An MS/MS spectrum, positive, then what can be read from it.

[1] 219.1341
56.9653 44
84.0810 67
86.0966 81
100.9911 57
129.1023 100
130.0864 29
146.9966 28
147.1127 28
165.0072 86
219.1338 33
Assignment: Ion C9H19N2O4+, likely [M+H]+ of C9H18N2O4; structure open. Elutes at 19 s.
Peak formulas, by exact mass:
  219.1338 C9H19N2O4+ precursor
  147.1127 C6H15N2O2+ (loss of C3H4O2)
  130.0864 C6H12NO2+ (loss of C3H7NO2)
  129.1023 C6H13N2O+ (loss of C3H6O3)
  86.0966 C5H12N+
  84.0810 C5H10N+

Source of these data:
Source: Homo sapiens
Acquired on: Q Exactive
Study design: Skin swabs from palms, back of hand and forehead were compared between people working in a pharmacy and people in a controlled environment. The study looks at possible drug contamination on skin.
Material: skin swab
Title: Pharm vs Control Skin study
